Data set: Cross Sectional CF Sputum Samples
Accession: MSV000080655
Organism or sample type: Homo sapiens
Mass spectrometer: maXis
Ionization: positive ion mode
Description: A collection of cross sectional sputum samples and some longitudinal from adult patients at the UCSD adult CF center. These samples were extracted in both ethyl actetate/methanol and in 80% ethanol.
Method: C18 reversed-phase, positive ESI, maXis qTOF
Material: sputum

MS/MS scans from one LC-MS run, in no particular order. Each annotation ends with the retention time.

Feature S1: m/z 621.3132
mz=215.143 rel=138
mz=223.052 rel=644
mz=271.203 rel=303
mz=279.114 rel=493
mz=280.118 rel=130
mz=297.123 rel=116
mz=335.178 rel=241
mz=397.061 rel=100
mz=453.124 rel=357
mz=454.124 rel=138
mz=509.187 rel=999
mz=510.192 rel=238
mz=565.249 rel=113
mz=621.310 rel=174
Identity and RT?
Ion C33H51O7P2+, likely [M+H]+ of C33H50O7P2; structure open. Class: Benzene and substituted derivatives. (p = 0.93). Elutes at 9.60 min.
Ranked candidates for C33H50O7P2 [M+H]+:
- CC(C)(C)c1ccc(OP2OCC3(CO2)COP(=O)(Oc2ccc(C(C)(C)C)cc2C(C)(C)C)OC3)c(C(C)(C)C)c1 (0.30)
- CC(C)(C)c1ccc(OP2(=O)OCC3(CO2)COP(=O)(c2ccc(C(C)(C)C)cc2C(C)(C)C)OC3)c(C(C)(C)C)c1 (in silico) (0.04)
- not listed (0.66)
Peak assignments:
- 215.143 = C15H19O+
- 223.052 = C11H12O3P+
- 297.123 = C15H22O4P+
- 397.061 = C17H19O7P2+
- 453.124 = C21H27O7P2+
- 509.187 = C25H35O7P2+
- 565.249 = C29H43O7P2+
- 621.310 = precursor

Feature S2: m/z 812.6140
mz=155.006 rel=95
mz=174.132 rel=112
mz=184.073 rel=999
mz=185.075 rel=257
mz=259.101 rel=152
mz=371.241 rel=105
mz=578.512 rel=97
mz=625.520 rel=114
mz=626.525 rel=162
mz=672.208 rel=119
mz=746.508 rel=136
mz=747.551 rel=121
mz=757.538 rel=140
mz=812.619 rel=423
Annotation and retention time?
Fragments are those of a phosphatidylcholine. Mass fits PC 38:3, C46H86NO8P, as [M+H]+. Elutes at 11.76 min.
Peak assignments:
- 578.512 = C36H68NO4+
- 626.525 = C37H73NO4P+
- 747.551 = C44H78NO6P+•
- 812.619 = precursor

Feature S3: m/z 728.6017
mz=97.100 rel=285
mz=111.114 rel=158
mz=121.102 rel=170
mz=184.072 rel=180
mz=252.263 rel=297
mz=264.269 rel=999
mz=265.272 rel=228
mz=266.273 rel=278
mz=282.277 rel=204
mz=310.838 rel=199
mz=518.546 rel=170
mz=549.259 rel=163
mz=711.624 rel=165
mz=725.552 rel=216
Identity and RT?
Head-group and chain ions give hexosylceramide: HexCer 18:1;O2/18:0, C42H81NO8, [M+H]+. Elutes at 11.89 min.
Peak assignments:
- 97.100 = C7H13+
- 121.102 = C9H13+
- 264.269 = C18H34N+
- 282.277 = C18H36NO+

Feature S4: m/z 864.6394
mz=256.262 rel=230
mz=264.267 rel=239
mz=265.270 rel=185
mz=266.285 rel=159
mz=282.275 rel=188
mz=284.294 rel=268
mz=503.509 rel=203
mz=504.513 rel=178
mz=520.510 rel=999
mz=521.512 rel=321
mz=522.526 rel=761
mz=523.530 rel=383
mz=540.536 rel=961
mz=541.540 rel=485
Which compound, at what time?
Ion C46H90NO13+, likely [M+H]+ of C46H89NO13; structure open. (p = 0.93). Elutes at 10.72 min.
Peak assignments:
- 256.262 = C16H34NO+
- 264.267 = C18H34N+
- 266.285 = C18H36N+
- 284.294 = C18H38NO+
- 504.513 = C34H66NO+
- 520.510 = C34H66NO2+
- 522.526 = C34H68NO2+
- 540.536 = C34H70NO3+

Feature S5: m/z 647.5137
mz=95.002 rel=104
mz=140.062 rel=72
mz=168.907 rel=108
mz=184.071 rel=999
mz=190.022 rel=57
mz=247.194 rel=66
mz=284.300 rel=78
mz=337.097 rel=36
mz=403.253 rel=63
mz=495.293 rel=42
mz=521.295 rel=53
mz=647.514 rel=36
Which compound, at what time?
Lipid: SM 30:1;O2 (C35H71N2O6P, [M+H]+). Only the total of carbons and double bonds is known. Elutes at 8.97 min.

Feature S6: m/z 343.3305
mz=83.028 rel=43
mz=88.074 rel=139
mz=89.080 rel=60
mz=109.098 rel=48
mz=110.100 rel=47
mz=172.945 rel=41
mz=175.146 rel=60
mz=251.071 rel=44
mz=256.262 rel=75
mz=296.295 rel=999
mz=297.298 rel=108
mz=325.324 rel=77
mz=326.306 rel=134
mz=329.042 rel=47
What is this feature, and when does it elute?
Composition C20H43N2O2+; not identified further. (p = 0.98). Elutes at 6.25 min.
Peak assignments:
- 256.262 = C16H34NO+
- 296.295 = C19H38NO+
- 326.306 = C20H40NO2+

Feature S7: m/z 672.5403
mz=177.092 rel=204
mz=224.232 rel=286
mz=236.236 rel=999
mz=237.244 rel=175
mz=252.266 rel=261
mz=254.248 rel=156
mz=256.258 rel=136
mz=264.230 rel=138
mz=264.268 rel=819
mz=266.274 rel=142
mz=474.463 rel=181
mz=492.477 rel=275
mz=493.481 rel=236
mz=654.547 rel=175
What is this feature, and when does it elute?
Fragments are those of a hexosylceramide. Mass fits HexCer 32:1;O2, C38H73NO8, as [M+H]+. Only the total of carbons and double bonds is known. Elutes at 9.94 min.
Peak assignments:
- 177.092 = C11H13O2+
- 236.236 = C16H30N+
- 254.248 = C16H32NO+
- 264.268 = C18H34N+
- 492.477 = C32H62NO2+
